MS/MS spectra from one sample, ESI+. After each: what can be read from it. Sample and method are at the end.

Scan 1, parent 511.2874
70.0668 (3), 127.0859 (17, C6H11N2O+), 130.0495 (6, C5H8NO3+), 147.0753 (25, C5H11N2O3+), 155.0816 (36, C7H11N2O2+), 156.0823 (3), 217.1180 (7, C9H17N2O4+), 227.1028 (7), 240.1677 (4), 244.1289 (100, C10H18N3O4+), 245.1304 (12), 250.1524 (4), 314.1695 (10), 511.2837 (3, C23H39N6O7+ precursor)
Annotation?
Ion C23H39N6O7+, likely [M+H]+ of C23H38N6O7; structure open. Class: Polypeptides. Retention time: 163 s.
Possible structures for C23H38N6O7 [M+H]+ (probability): 15% CC(C)CC(NC(=O)C1CCCN1C(=O)CN)C(=O)N1CCCC1C(=O)NC(CCC(N)=O)C(=O)O (in silico) | 85% none of these

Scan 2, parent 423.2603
70.0661 (8), 116.0702 (7, C5H10NO2+), 136.0738 (3), 182.0802 (3), 183.1477 (16), 184.1524 (3), 211.1415 (6), 213.1229 (100, C10H17N2O3+), 214.1263 (9), 227.0606 (4), 229.1545 (3), 247.1072 (3), 292.1305 (3), 326.1300 (4)
Which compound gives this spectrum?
Ion C21H35N4O5+, likely [M+H]+ of C21H34N4O5; structure open. Class: Polypeptides. Retention time: 172 s.
Possible structures for C21H34N4O5 [M+H]+ (probability): 8% CCC(C)C(NC(=O)C1CCCN1)C(=O)N1CCCC1C(=O)N1CCCC1C(=O)O (in silico) | 4% CC(C)CC(NC(=O)C1CCCN1)C(=O)N1CCCC1C(=O)N1CCCC1C(=O)O (in silico) | 88% none of these

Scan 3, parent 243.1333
70.0665 (4), 84.0449 (100, C4H6NO+ loss of C7H13NO3), 85.0489 (3), 86.0969 (82, C5H12N+ loss of C6H7NO4), 110.0702 (7), 120.0803 (4), 132.1012 (36, C6H14NO2+ loss of C5H5NO2), 141.0678 (3), 152.1082 (8), 180.1020 (2), 197.1015 (2), 197.1285 (16, C10H17N2O2+ loss of CH2O2), 198.1364 (2), 224.0796 (2)
What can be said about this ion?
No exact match. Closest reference: Pyroglutamylvaline, CC(C)C(NC(=O)C1CCC(=O)N1)C(=O)O ([M+H]+ 229.1183), shifted by +14.0157 (+CH2). Likely C11H18N2O4, observed as [M+H]+. Probably one more CH2 (methylated form or homolog); the site is not known. The formula is firmer than the structure. Retention time: 176 s.

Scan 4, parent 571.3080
70.0660 (4), 133.0599 (5, C4H9N2O3+), 197.1284 (6, C10H17N2O2+), 213.0867 (10, C9H13N2O4+), 215.1387 (41, C10H19N2O3+), 216.1421 (6), 225.1225 (3), 229.1542 (6, C11H21N2O3+), 230.1129 (100, C9H16N3O4+), 231.1153 (11), 243.1333 (25, C11H19N2O4+), 244.1363 (3), 328.2219 (8, C16H30N3O4+), 329.1809 (6)
What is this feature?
Ion C25H43N6O9+, likely [M+H]+ of C25H42N6O9; structure open. Class: Polypeptides. Retention time: 178 s.
Possible structures for C25H42N6O9 [M+H]+ (probability): 49% CCC(C)C(NC(=O)C(N)CCC(=O)O)C(=O)NC(C(=O)N1CCCC1C(=O)NC(CC(N)=O)C(=O)O)C(C)C | 51% none of these

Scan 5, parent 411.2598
70.0668 (20), 86.0961 (5, C5H12N+), 110.0714 (4, C5H8N3+), 129.1021 (4, C6H13N2O+), 136.0752 (13, C8H10NO+), 169.1333 (61, C9H17N2O+), 170.1373 (4), 197.1270 (20), 203.1202 (5), 215.1381 (100, C10H19N2O3+ loss of C10H16N2O2), 216.1425 (11), 247.1101 (18), 314.2067 (12, C15H28N3O4+ loss of C5H7NO), 411.2604 (7, C20H35N4O5+ precursor)
Which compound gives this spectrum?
Ion C20H35N4O5+, likely [M+H]+ of C20H34N4O5; structure open. Retention time: 178 s.
Possible structures for C20H34N4O5 [M+H]+ (probability): 17% CC(C)C(NC(=O)C1CCCN1C(=O)C(NC(=O)C1CCCN1)C(C)C)C(=O)O (in silico) | 4% CC(C)C(NC(=O)C1CCCN1)C(=O)OC(=O)C(NC(=O)C1CCCN1)C(C)C | 79% none of these

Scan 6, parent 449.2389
70.0663 (17), 72.0816 (3), 129.1042 (2), 136.0763 (2), 143.1174 (21, C7H15N2O+), 144.1203 (3), 169.1313 (2), 182.0789 (3), 233.1297 (4), 249.1072 (3), 250.1138 (3), 279.1338 (100, C14H19N2O4+ loss of C8H14N2O2), 280.1375 (15), 281.1369 (3)
Identity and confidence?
Ion C22H33N4O6+, likely [M+H]+ of C22H32N4O6; structure open. Class: Polypeptides. Retention time: 181 s.
Possible structures for C22H32N4O6 [M+H]+ (probability): 17% CCC(C)C(NC(=O)CN)C(=O)N1CCCC1C(=O)NC(Cc1ccc(O)cc1)C(=O)O (in silico) | 3% CC(N)C(=O)NC(C(=O)N1CCCC1C(=O)NC(Cc1ccc(O)cc1)C(=O)O)C(C)C (in silico) | 3% CC(C)CC(NC(=O)CN)C(=O)N1CCCC1C(=O)NC(Cc1ccc(O)cc1)C(=O)O (in silico) | 77% none of these

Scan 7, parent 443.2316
70.0660 (18, C4H8N+), 116.0698 (2), 136.0756 (5, C8H10NO+), 150.0585 (4, C5H12NO2S+), 169.1333 (34, C9H17N2O+), 170.1358 (3), 197.1285 (7, C10H17N2O2+), 200.1388 (3), 201.1049 (3), 213.1220 (12), 214.1240 (2), 247.1102 (100, C10H19N2O3S+ loss of C10H16N2O2), 248.1136 (13), 249.1081 (6)
What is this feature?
Ion C20H35N4O5S+, likely [M+H]+ of C20H34N4O5S; structure open. Retention time: 182 s.
Possible structures for C20H34N4O5S [M+H]+ (probability): 21% CSCCC(NC(=O)C1CCCN1C(=O)C(NC(=O)C1CCCN1)C(C)C)C(=O)O (in silico) | 79% none of these

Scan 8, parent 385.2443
70.0662 (11), 86.0968 (4, C5H12N+), 127.0863 (100, C6H11N2O+), 128.0893 (7), 129.1010 (1), 155.0813 (98, C7H11N2O2+), 156.0844 (7), 183.1488 (13, C10H19N2O+), 184.1531 (1), 211.1435 (4), 231.1694 (3), 240.1704 (7, C12H22N3O2+ loss of C6H11NO3), 268.1648 (5, C13H22N3O3+ loss of C5H11NO2), 328.2231 (3)
Which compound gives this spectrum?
Ion C18H33N4O5+, likely [M+H]+ of C18H32N4O5; structure open. Retention time: 187 s.
Possible structures for C18H32N4O5 [M+H]+ (probability): 13% CCC(C)C(NC(=O)C1CCCN1C(=O)CN)C(=O)NC(C(=O)O)C(C)C (in silico) | 3% CC(C)CC(NC(=O)C1CCCN1C(=O)CN)C(=O)NC(C(=O)O)C(C)C (in silico) | 84% none of these

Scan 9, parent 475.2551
70.0664 (12), 147.0757 (1), 169.1331 (32, C9H17N2O+), 170.1362 (3), 182.0814 (3), 197.1277 (6, C10H17N2O2+), 198.1311 (1), 215.1411 (2), 233.1268 (2), 279.1329 (100, C14H19N2O4+ loss of C10H16N2O2), 280.1364 (18), 281.1349 (1), 378.2031 (2)
Identity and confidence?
Ion C24H35N4O6+, likely [M+H]+ of C24H34N4O6; structure open. Retention time: 188 s.
Possible structures for C24H34N4O6 [M+H]+ (probability): 17% CC(C)C(NC(=O)C1CCCN1)C(=O)N1CCCC1C(=O)NC(Cc1ccc(O)cc1)C(=O)O (in silico) | 83% none of these

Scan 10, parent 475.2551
70.0664 (16), 116.0705 (27, C5H10NO2+), 136.0755 (89, C8H10NO+), 169.1334 (48, C9H17N2O+), 197.1281 (58, C10H17N2O2+), 215.1384 (67, C10H19N2O3+), 233.1286 (100, C13H17N2O2+), 234.1302 (15), 235.1433 (13, C13H19N2O2+), 261.1225 (55, C14H17N2O3+), 279.1340 (39, C14H19N2O4+ loss of C10H16N2O2), 360.1906 (18, C19H26N3O4+ loss of C5H9NO2), 376.1857 (24, C19H26N3O5+ loss of C5H9NO), 475.2544 (16, C24H35N4O6+ precursor)
Identity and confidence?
Ion C24H35N4O6+, likely [M+H]+ of C24H34N4O6; structure open. Retention time: 198 s.
Possible structures for C24H34N4O6 [M+H]+ (probability): 23% CC(C)C(N)C(=O)N1CCCC1C(=O)NC(Cc1ccc(O)cc1)C(=O)N1CCCC1C(=O)O (in silico) | 77% none of these

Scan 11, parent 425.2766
70.0663 (14), 169.1337 (36, C9H17N2O+), 170.1367 (3), 183.1494 (3), 197.1288 (7, C10H17N2O2+), 229.1548 (100, C11H21N2O3+ loss of C10H16N2O2), 230.1580 (13), 231.1612 (1), 328.2236 (2)
Identity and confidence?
Ion C21H37N4O5+, likely [M+H]+ of C21H36N4O5; structure open. Class: Polypeptides. Retention time: 209 s.
Possible structures for C21H36N4O5 [M+H]+ (probability): 9% CCC(C)C(NC(=O)C1CCCN1C(=O)C(NC(=O)C1CCCN1)C(C)C)C(=O)O (in silico) | 4% CC(C)CC(NC(=O)C1CCCN1C(=O)C(NC(=O)C1CCCN1)C(C)C)C(=O)O (in silico) | 87% none of these

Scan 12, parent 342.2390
70.0666 (19), 86.0970 (15, C5H12N+), 98.0614 (2), 110.0701 (1), 126.0526 (1), 129.1026 (2), 132.1023 (2, C6H14NO2+), 183.1488 (15, C10H19N2O+ loss of C7H13NO3), 184.1512 (2), 187.1439 (2), 211.1447 (3, C11H19N2O2+ loss of C6H13NO2), 229.1545 (100, C11H21N2O3+ loss of C6H11NO), 230.1581 (9), 231.1638 (2)
Identity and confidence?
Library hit: diprotin A; C17H31N3O4; [M+H]+; CCC(C)C(NC(=O)C1CCCN1C(=O)C(N)C(C)CC)C(=O)O. No standard was run, so an isomer is possible. Retention time: 210 s.

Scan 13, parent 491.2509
70.0665 (14), 72.0818 (4), 102.0557 (5, C4H8NO2+), 120.0810 (4), 166.0865 (8, C9H12NO2+), 181.0976 (6, C9H13N2O2+), 201.1234 (18, C9H17N2O3+), 209.0926 (6, C10H13N2O3+), 213.1231 (3), 217.1336 (3), 229.1178 (6, C10H17N2O4+), 229.1555 (3), 263.1393 (100, C14H19N2O3+), 264.1423 (19)
Identity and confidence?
The ion is C24H35N4O7+. Class: Carboxylic acids and derivatives. Retention time: 214 s.

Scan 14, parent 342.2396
70.0665 (19), 86.0972 (8, C5H12N+), 98.0605 (2, C5H8NO+), 132.1024 (1, C6H14NO2+), 183.1495 (9, C10H19N2O+ loss of C7H13NO3), 184.1530 (1), 211.1449 (3), 229.1550 (100, C11H21N2O3+ loss of C6H11NO), 230.1577 (11), 231.1608 (1), 342.2391 (2, C17H32N3O4+ precursor)
What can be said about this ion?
[M+H]+, C17H31N3O4, CCC(C)C(N)C(=O)N1CCCC1C(=O)NC(C(=O)O)C(C)CC, diprotin A [level 2] A positional isomer or stereoisomer could give the same spectrum. Retention time: 219 s.

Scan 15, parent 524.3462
70.0664 (5), 126.0548 (4, C6H8NO2+), 169.1345 (5), 171.1503 (8), 183.1499 (3), 195.1132 (4), 197.1297 (4), 199.1449 (5), 213.1243 (4), 229.1553 (88, C11H21N2O3+), 230.1589 (12), 326.2085 (100, C18H30O5+•), 327.2114 (20), 328.2184 (4)
Identity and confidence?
Ion C26H46N5O6+, likely [M+H]+ of C26H45N5O6; structure open. Retention time: 230 s.
Possible structures for C26H45N5O6 [M+H]+ (probability): 13% CC(C)CC(NC(=O)C1CCCN1C(=O)C1CCCN1C(=O)C(NC(=O)C(N)C(C)C)C(C)C)C(=O)O (in silico) | 5% CCC(C)C(NC(=O)C1CCCN1C(=O)C1CCCN1C(=O)C(NC(=O)C(N)C(C)C)C(C)C)C(=O)O (in silico) | 82% none of these

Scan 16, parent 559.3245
86.0972 (28, C5H12N+), 101.0713 (26, C4H9N2O+), 130.0651 (13, C9H8N+), 188.0708 (27, C11H10NO2+), 199.1806 (52, C11H23N2O+), 205.0970 (25, C11H13N2O2+), 227.1753 (27, C12H23N2O2+), 242.1498 (30, C11H20N3O3+), 270.1237 (30, C15H16N3O2+), 315.1452 (100, C16H19N4O3+), 316.1303 (74, C18H20O5+•), 317.1332 (13), 333.1558 (34, C16H21N4O4+), 355.2344 (21, C17H31N4O4+)
Identity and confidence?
Ion C28H43N6O6+, likely [M+H]+ of C28H42N6O6; structure open. Class: Polypeptides. Retention time: 247 s.
Possible structures for C28H42N6O6 [M+H]+ (probability): 5% CCC(C)C(N)C(=O)NC(C(=O)NC(CCC(N)=O)C(=O)NC(Cc1c[nH]c2ccccc12)C(=O)O)C(C)CC (in silico) | 3% CCC(C)C(N)C(=O)NC(CC(C)C)C(=O)NC(CCC(N)=O)C(=O)NC(Cc1c[nH]c2ccccc12)C(=O)O (in silico) | 3% CC(C)CC(N)C(=O)NC(CC(C)C)C(=O)NC(CCC(N)=O)C(=O)NC(Cc1c[nH]c2ccccc12)C(=O)O (in silico) | 89% none of these

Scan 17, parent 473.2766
70.0663 (13), 120.0809 (10), 183.1494 (6, C10H19N2O+), 211.1449 (2), 217.1334 (39, C13H17N2O+), 218.1368 (7), 229.1547 (100, C11H21N2O3+), 230.1576 (14), 231.1640 (2), 245.1281 (11, C14H17N2O2+), 246.1311 (2), 263.1392 (3), 376.2233 (5, C20H30N3O4+ loss of C5H7NO), 377.2275 (2)
What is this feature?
Ion C25H37N4O5+, likely [M+H]+ of C25H36N4O5; structure open. Retention time: 248 s.
Possible structures for C25H36N4O5 [M+H]+ (probability): 19% CCC(C)C(NC(=O)C1CCCN1C(=O)C(Cc1ccccc1)NC(=O)C1CCCN1)C(=O)O (in silico) | 3% CC(C)CC(NC(=O)C1CCCN1C(=O)C(Cc1ccccc1)NC(=O)C1CCCN1)C(=O)O (in silico) | 78% none of these

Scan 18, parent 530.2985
70.0661 (6), 120.0812 (7), 127.0867 (33, C6H11N2O+), 128.0892 (3), 155.0817 (54, C7H11N2O2+), 156.0845 (5), 183.1488 (4), 217.1328 (4), 229.1550 (100, C11H21N2O3+), 230.1582 (14), 274.1553 (4), 284.1389 (7, C16H18N3O2+), 302.1505 (7), 376.2226 (4, C20H30N3O4+ loss of C7H10N2O2)
Identity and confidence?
Ion C27H40N5O6+, likely [M+H]+ of C27H39N5O6; structure open. Class: Polypeptides. Retention time: 252 s.
Possible structures for C27H39N5O6 [M+H]+ (probability): 49% CCC(C)C(NC(=O)C1CCCN1C(=O)C(Cc1ccccc1)NC(=O)C1CCCN1C(=O)CN)C(=O)O | 21% CC(C)CC(NC(=O)C1CCCN1C(=O)C(Cc1ccccc1)NC(=O)C1CCCN1C(=O)CN)C(=O)O | 30% none of these

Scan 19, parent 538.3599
70.0665 (6), 169.1331 (8, C9H17N2O+), 183.1492 (35, C10H19N2O+), 184.1521 (5), 197.1281 (8, C10H17N2O2+), 211.1436 (62, C11H19N2O2+), 212.1467 (8), 215.1389 (27, C10H19N2O3+), 229.1543 (100, C11H21N2O3+), 230.1576 (13), 310.2122 (13, C16H28N3O3+), 328.2233 (5, C16H30N3O4+), 425.2763 (4), 538.3589 (16, C27H48N5O6+ precursor)
Which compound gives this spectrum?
Ion C27H48N5O6+, likely [M+H]+ of C27H47N5O6; structure open. Retention time: 253 s.

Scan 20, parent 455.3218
70.0656 (12, C4H8N+), 86.0969 (11, C5H12N+), 183.1484 (100, C10H19N2O+), 184.1519 (14), 185.1633 (3), 211.1435 (73, C11H19N2O2+), 212.1462 (11), 213.1519 (2), 245.1853 (22, C12H25N2O3+), 246.1874 (4), 324.2272 (8, C17H30N3O3+ loss of C6H13NO2), 342.2378 (43, C17H32N3O4+ loss of C6H11NO), 343.2411 (11), 455.3212 (12, C23H43N4O5+ precursor)
What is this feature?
Level 3: related to the [M+H]+ ion of diprotin A, CCC(C)C(N)C(=O)N1CCCC1C(=O)NC(C(=O)O)C(C)CC, with +C6H11NO (+113.0841 Da). Formula C23H42N4O5, [M+H]+. The scaffold is a hypothesis. Retention time: 260 s.

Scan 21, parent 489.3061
70.0658 (16, C4H8N+), 86.0969 (11, C5H12N+), 120.0805 (44), 183.1484 (100, C10H19N2O+), 184.1515 (14), 211.1435 (45, C11H19N2O2+), 217.1329 (53, C13H17N2O+), 218.1349 (8), 245.1279 (52, C14H17N2O2+), 245.1852 (23, C12H25N2O3+), 246.1309 (8), 342.2372 (35, C17H32N3O4+ loss of C9H9NO), 343.2412 (10), 489.3059 (18, C26H41N4O5+ precursor)
Best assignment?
Ion C26H41N4O5+, likely [M+H]+ of C26H40N4O5; structure open. Retention time: 264 s.

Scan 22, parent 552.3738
70.0661 (7), 86.0966 (5, C5H12N+), 183.1485 (36, C10H19N2O+), 184.1506 (3), 211.1432 (49, C11H19N2O2+), 212.1470 (6), 229.1537 (100, C11H21N2O3+), 230.1568 (13), 306.2175 (5, C17H28N3O2+), 324.2271 (10, C17H30N3O3+), 342.2373 (6, C17H32N3O4+), 421.2791 (2), 439.2906 (4, C22H39N4O5+ loss of C6H11NO), 552.3726 (13, C28H50N5O6+ precursor)
Identity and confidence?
Ion C28H50N5O6+, likely [M+H]+ of C28H49N5O6; structure open. Class: Carboxylic acids and derivatives. Retention time: 271 s.
Possible structures for C28H49N5O6 [M+H]+ (probability): 33% CC(C)CC(N)C(=O)N1CCCC1C(=O)NC(CC(C)C)C(=O)N1CCCC1C(=O)NC(CC(C)C)C(=O)O | 10% CCC(C)C(N)C(=O)N1CCCC1C(=O)NC(C(=O)N1CCCC1C(=O)NC(C(=O)O)C(C)CC)C(C)CC (in silico) | 57% none of these

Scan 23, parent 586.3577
70.0655 (7, C4H8N+), 86.0966 (6, C5H12N+), 120.0802 (4), 183.1486 (36, C10H19N2O+), 211.1434 (50, C11H19N2O2+), 212.1471 (7), 217.1324 (7, C13H17N2O+), 229.1543 (11, C11H21N2O3+), 245.1282 (9, C14H17N2O2+), 263.1379 (100, C14H19N2O3+), 264.1419 (15), 324.2274 (10, C17H30N3O3+), 376.2222 (5, C20H30N3O4+), 586.3569 (16, C31H48N5O6+ precursor)
What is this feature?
Ion C31H48N5O6+, likely [M+H]+ of C31H47N5O6; structure open. Retention time: 281 s.
Possible structures for C31H47N5O6 [M+H]+ (probability): 27% CC(C)CC(N)C(=O)N1CCCC1C(=O)NC(CC(C)C)C(=O)N1CCCC1C(=O)NC(Cc1ccccc1)C(=O)O | 6% CCC(C)C(NC(=O)C1CCCN1C(=O)C(N)CC(C)C)C(=O)N1CCCC1C(=O)NC(Cc1ccccc1)C(=O)O (in silico) | 3% CCC(C)C(N)C(=O)N1CCCC1C(=O)NC(CC(C)C)C(=O)N1CCCC1C(=O)NC(Cc1ccccc1)C(=O)O (in silico) | 64% none of these

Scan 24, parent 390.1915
130.0656 (7, C9H8N+), 149.0844 (3), 163.0598 (5), 165.0769 (4, C7H9N4O+), 191.0571 (7, C8H7N4O2+ loss of C14H17N), 192.0617 (14), 193.0718 (100, C8H9N4O2+ loss of C14H15N), 194.0753 (8), 198.1266 (18, C14H16N+ loss of C8H8N4O2), 199.1284 (4), 322.1279 (44), 323.1345 (9), 334.1321 (4), 390.1935 (26, C22H24N5O2+ precursor)
What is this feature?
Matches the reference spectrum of Roquefortine C. Formula C22H23N5O2, ion [M+H]+, structure C=CC(C)(C)C12CC3C(O)=NC(=Cc4cnc[nH]4)C(=O)N3C1Nc1ccccc12. Retention time: 293 s.

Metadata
Source given for the study: food metagenome
MS platform: maXis
Run details: setting: solid material, frozen; extract: ethanol-water (19:1); method: C18 reverse phase UHPLC, ESI positive, Bruker maXis impact HD; material: Cheese_cow_semi_hard_or_soft
Dataset: GFOP - Food - Beverage - Data set 1
Tags: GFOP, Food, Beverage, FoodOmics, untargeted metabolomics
